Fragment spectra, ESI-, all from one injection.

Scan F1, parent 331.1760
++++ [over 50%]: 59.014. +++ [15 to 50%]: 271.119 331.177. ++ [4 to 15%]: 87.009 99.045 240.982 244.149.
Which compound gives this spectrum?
Ion formula C16H27O7-; adduct and structure open. (p = 0.98). Eluted at 289 s. Collision energy 30.
Peak formulas, by exact mass: 59.014 C2H3O2-; 87.009 C3H3O3-; 99.045 C5H7O2-; 271.119 C13H19O6- (C3H8O lost); 331.177 C16H27O7- (precursor)

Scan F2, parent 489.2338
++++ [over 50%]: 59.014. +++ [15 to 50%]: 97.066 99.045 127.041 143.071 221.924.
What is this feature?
Ion formula C23H37O11-; adduct and structure open. Another ion of the same compound would help confirm this. (p = 0.90). Eluted at 289 s. Collision energy 30.
Peak formulas, by exact mass: 59.014 C2H3O2-; 97.066 C6H9O-; 99.045 C5H7O2-; 143.071 C7H11O3-

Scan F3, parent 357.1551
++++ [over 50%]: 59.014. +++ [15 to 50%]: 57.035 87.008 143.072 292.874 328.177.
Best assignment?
Ion formula C17H25O8-; adduct and structure open. (p = 0.96). Eluted at 290 s. Collision energy 30.
Peak formulas, by exact mass: 57.035 C3H5O-; 59.014 C2H3O2-; 87.008 C3H3O3-; 143.072 C7H11O3-

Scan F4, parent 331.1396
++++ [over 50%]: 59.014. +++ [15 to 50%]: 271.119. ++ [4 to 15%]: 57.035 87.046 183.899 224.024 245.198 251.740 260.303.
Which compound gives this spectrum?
Ion formula C15H23O8-; adduct and structure open. (p = 0.98). Eluted at 287 s. Collision energy 30.
Peak formulas, by exact mass: 57.035 C3H5O-; 59.014 C2H3O2-; 87.046 C4H7O2-; 271.119 C13H19O6- (C2H4O2 lost)

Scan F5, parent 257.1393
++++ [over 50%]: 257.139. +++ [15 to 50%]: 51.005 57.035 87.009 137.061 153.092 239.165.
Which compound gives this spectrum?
Ion formula C13H21O5-; adduct and structure open. (p = 0.97). Eluted at 288 s. Collision energy 30.
Peak formulas, by exact mass: 57.035 C3H5O-; 87.009 C3H3O3- (C10H18O2 lost); 137.061 C8H9O2- (C5H12O3 lost); 153.092 C9H13O2- (C4H8O3 lost); 257.139 C13H21O5- (precursor)

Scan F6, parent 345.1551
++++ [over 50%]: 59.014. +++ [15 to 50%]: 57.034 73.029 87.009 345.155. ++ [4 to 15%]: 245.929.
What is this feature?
Ion formula C16H25O8-; adduct and structure open. (p = 0.94). Eluted at 291 s. Collision energy 30.
Peak formulas, by exact mass: 57.034 C3H5O-; 59.014 C2H3O2-; 73.029 C3H5O2-; 87.009 C3H3O3-; 345.155 C16H25O8- (precursor)

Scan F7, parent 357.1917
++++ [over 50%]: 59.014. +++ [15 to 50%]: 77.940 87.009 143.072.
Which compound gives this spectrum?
Ion formula C18H29O7-; adduct and structure open. (p = 0.94). Eluted at 291 s. Collision energy 30.
Peak formulas, by exact mass: 59.014 C2H3O2-; 87.009 C3H3O3-; 143.072 C7H11O3-

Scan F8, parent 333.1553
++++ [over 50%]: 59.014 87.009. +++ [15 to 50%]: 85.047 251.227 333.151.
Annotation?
Ion formula C15H25O8-; adduct and structure open. (p = 0.92). Eluted at 287 s. Collision energy 30.
Peak formulas, by exact mass: 59.014 C2H3O2-; 87.009 C3H3O3-

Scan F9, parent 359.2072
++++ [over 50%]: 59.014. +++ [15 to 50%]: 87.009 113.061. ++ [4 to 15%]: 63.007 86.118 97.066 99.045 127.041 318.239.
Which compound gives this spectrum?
Ion formula C18H31O7-; adduct and structure open. (p = 0.98). Eluted at 292 s. Collision energy 30.
Peak formulas, by exact mass: 59.014 C2H3O2-; 87.009 C3H3O3-; 97.066 C6H9O-; 99.045 C5H7O2-; 113.061 C6H9O2-; 127.041 C6H7O3-

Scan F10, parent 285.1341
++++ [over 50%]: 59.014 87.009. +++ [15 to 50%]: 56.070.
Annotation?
Ion formula C14H21O6-; adduct and structure open. (p = 0.99). Eluted at 285 s. Collision energy 30.
Peak formulas, by exact mass: 59.014 C2H3O2-; 87.009 C3H3O3- (C11H18O3 lost)

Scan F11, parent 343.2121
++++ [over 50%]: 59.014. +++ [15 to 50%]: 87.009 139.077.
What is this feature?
Ion formula C18H31O6-; adduct and structure open. (p = 0.98). Eluted at 289 s. Collision energy 30.
Peak formulas, by exact mass: 59.014 C2H3O2-; 87.009 C3H3O3-; 139.077 C8H11O2-

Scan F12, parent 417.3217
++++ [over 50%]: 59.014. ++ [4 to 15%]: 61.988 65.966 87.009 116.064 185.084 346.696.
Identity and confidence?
Ion formula C23H45O6-; adduct and structure open. (p = 0.97). Eluted at 290 s. Collision energy 30.
Peak formulas, by exact mass: 59.014 C2H3O2-; 87.009 C3H3O3-

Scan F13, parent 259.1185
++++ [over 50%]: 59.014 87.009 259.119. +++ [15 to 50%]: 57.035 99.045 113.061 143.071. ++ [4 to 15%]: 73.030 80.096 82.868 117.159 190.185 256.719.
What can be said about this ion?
Ion formula C12H19O6-; adduct and structure open. (p = 1.00). Eluted at 291 s. Collision energy 30.
Peak formulas, by exact mass: 57.035 C3H5O-; 59.014 C2H3O2-; 73.030 C3H5O2- (C9H14O4 lost); 87.009 C3H3O3- (C9H16O3 lost); 99.045 C5H7O2- (C7H12O4 lost); 113.061 C6H9O2- (C6H10O4 lost); 143.071 C7H11O3- (C5H8O3 lost); 259.119 C12H19O6- (precursor)

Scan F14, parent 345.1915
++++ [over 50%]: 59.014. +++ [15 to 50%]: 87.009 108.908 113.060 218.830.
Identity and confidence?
Ion formula C17H29O7-; adduct and structure open. (p = 0.94). Eluted at 288 s. Collision energy 30.
Peak formulas, by exact mass: 59.014 C2H3O2-; 87.009 C3H3O3-; 113.060 C6H9O2-

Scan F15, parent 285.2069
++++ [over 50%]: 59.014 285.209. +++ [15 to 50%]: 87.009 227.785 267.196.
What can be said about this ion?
Ion formula C16H29O4-; adduct and structure open. (p = 1.00). Eluted at 287 s. Collision energy 30.
Peak formulas, by exact mass: 59.014 C2H3O2-; 87.009 C3H3O3- (C13H26O lost); 267.196 C16H27O3- (H2O lost); 285.209 C16H29O4- (precursor)

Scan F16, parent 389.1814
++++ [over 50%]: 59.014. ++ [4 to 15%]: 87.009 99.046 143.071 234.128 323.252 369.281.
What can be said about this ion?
Ion formula C18H29O9-; adduct and structure open. (p = 0.98). Eluted at 290 s. Collision energy 30.
Peak formulas, by exact mass: 59.014 C2H3O2-; 87.009 C3H3O3-; 99.046 C5H7O2-; 143.071 C7H11O3-

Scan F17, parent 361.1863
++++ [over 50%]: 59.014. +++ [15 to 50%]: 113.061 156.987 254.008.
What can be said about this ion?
Ion formula C17H29O8-; adduct and structure open. (p = 0.95). Eluted at 285 s. Collision energy 30.
Peak formulas, by exact mass: 59.014 C2H3O2-; 113.061 C6H9O2-

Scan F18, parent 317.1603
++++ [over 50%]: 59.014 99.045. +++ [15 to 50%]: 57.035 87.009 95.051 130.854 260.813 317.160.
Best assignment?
Ion formula C15H25O7-; adduct and structure open. (p = 0.92). Eluted at 287 s. Collision energy 30.
Peak formulas, by exact mass: 57.035 C3H5O-; 59.014 C2H3O2-; 87.009 C3H3O3-; 95.051 C6H7O-; 99.045 C5H7O2-; 317.160 C15H25O7- (precursor)

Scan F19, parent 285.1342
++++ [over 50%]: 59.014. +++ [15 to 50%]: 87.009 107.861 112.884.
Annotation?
Ion formula C14H21O6-; adduct and structure open. (p = 0.93). Eluted at 292 s. Collision energy 30.
Peak formulas, by exact mass: 59.014 C2H3O2-; 87.009 C3H3O3- (C11H18O3 lost)

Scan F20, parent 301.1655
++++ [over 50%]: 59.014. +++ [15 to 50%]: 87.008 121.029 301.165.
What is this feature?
Ion formula C15H25O6-; adduct and structure open. (p = 0.99). Eluted at 287 s. Collision energy 30.
Peak formulas, by exact mass: 59.014 C2H3O2-; 87.008 C3H3O3-; 121.029 C7H5O2- (C8H20O4 lost); 301.165 C15H25O6- (precursor)

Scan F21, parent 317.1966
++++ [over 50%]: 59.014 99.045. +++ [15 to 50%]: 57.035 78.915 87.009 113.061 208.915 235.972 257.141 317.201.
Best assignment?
Ion formula C16H29O6-; adduct and structure open. (p = 0.98). Eluted at 284 s. Collision energy 30.
Peak formulas, by exact mass: 57.035 C3H5O-; 59.014 C2H3O2-; 87.009 C3H3O3-; 99.045 C5H7O2-; 113.061 C6H9O2-; 317.201 C16H29O6- (precursor)

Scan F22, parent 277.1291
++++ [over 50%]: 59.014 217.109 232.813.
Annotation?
Ion formula C12H21O7-; adduct and structure open. (p = 0.91). Eluted at 285 s. Collision energy 30.
Peak formulas, by exact mass: 59.014 C2H3O2-; 217.109 C10H17O5- (C2H4O2 lost)

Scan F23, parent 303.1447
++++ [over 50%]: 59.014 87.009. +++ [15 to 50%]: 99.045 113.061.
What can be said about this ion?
Ion formula C14H23O7-; adduct and structure open. (p = 0.98). Eluted at 292 s. Collision energy 30.
Peak formulas, by exact mass: 59.014 C2H3O2-; 87.009 C3H3O3-; 99.045 C5H7O2-; 113.061 C6H9O2- (C8H14O5 lost)

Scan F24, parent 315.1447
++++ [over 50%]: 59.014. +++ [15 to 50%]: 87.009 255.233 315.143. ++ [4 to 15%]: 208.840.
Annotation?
Ion formula C15H23O7-; adduct and structure open. Another ion of the same compound would help confirm this. (p = 0.90). Eluted at 287 s. Collision energy 30.
Peak formulas, by exact mass: 59.014 C2H3O2-; 87.009 C3H3O3-; 315.143 C15H23O7- (precursor)

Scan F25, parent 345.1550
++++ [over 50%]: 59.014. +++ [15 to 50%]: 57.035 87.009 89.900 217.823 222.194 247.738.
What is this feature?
Ion formula C16H25O8-; adduct and structure open. (p = 0.97). Eluted at 285 s. Collision energy 30.
Peak formulas, by exact mass: 57.035 C3H5O-; 59.014 C2H3O2-; 87.009 C3H3O3-

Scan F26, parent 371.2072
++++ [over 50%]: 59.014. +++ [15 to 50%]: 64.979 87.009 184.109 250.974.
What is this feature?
Ion formula C19H31O7-; adduct and structure open. (p = 0.93). Eluted at 290 s. Collision energy 30.
Peak formulas, by exact mass: 59.014 C2H3O2-; 87.009 C3H3O3-

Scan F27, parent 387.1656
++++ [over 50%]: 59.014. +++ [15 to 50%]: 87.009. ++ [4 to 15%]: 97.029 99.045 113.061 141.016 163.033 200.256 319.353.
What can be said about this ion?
Ion formula C18H27O9-; adduct and structure open. (p = 0.99). Eluted at 290 s. Collision energy 30.
Peak formulas, by exact mass: 59.014 C2H3O2-; 87.009 C3H3O3-; 97.029 C5H5O2-; 99.045 C5H7O2-; 113.061 C6H9O2-

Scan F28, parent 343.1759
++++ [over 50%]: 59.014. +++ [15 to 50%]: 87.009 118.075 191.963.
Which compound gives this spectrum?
Ion formula C17H27O7-; adduct and structure open. (p = 0.95). Eluted at 290 s. Collision energy 30.
Peak formulas, by exact mass: 59.014 C2H3O2-; 87.009 C3H3O3-

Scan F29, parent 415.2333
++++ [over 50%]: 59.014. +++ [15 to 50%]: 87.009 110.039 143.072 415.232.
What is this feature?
Ion formula C21H35O8-; adduct and structure open. (p = 0.98). Eluted at 292 s. Collision energy 30.
Peak formulas, by exact mass: 59.014 C2H3O2-; 87.009 C3H3O3-; 143.072 C7H11O3-; 415.232 C21H35O8- (precursor)

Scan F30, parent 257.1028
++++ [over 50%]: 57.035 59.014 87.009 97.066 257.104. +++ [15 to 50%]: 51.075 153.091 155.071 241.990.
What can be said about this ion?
Ion formula C12H17O6-; adduct and structure open. (p = 0.99). Eluted at 287 s. Collision energy 30.
Peak formulas, by exact mass: 57.035 C3H5O-; 59.014 C2H3O2- (C10H14O4 lost); 87.009 C3H3O3- (C9H14O3 lost); 97.066 C6H9O- (C6H8O5 lost); 153.091 C9H13O2- (C3H4O4 lost); 155.071 C8H11O3- (C4H6O3 lost); 257.104 C12H17O6- (precursor)

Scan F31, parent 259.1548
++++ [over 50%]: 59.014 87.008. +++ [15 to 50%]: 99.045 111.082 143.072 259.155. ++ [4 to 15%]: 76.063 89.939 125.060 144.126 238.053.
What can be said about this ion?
Ion formula C13H23O5-; adduct and structure open. (p = 1.00). Eluted at 288 s. Collision energy 30.
Peak formulas, by exact mass: 59.014 C2H3O2-; 87.008 C3H3O3- (C10H20O2 lost); 99.045 C5H7O2- (C8H16O3 lost); 111.082 C7H11O- (C6H12O4 lost); 125.060 C7H9O2- (C6H14O3 lost); 143.072 C7H11O3- (C6H12O2 lost); 259.155 C13H23O5- (precursor)

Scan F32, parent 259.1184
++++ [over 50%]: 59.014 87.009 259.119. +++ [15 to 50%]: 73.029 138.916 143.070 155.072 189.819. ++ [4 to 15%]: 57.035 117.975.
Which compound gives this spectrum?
Ion formula C12H19O6-; adduct and structure open. (p = 1.00). Eluted at 285 s. Collision energy 30.
Peak formulas, by exact mass: 57.035 C3H5O-; 59.014 C2H3O2-; 73.029 C3H5O2- (C9H14O4 lost); 87.009 C3H3O3- (C9H16O3 lost); 143.070 C7H11O3- (C5H8O3 lost); 155.072 C8H11O3- (C4H8O3 lost); 259.119 C12H19O6- (precursor)

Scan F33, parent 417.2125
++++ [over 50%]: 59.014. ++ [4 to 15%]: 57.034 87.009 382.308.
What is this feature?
Ion formula C20H33O9-; adduct and structure open. (p = 0.97). Eluted at 285 s. Collision energy 30.
Peak formulas, by exact mass: 57.034 C3H5O-; 59.014 C2H3O2-; 87.009 C3H3O3-

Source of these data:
Instrument: Thermo Orbitrap ID-X Tribrid
This injection: run type: pooled QC; method: negative mode lipidomics, C18; chromatography: Reversed phase; Thermo Accucore Vanquish C18+ UHPLC (100 x 2.1mm, 1.5um); material: Worms
Study: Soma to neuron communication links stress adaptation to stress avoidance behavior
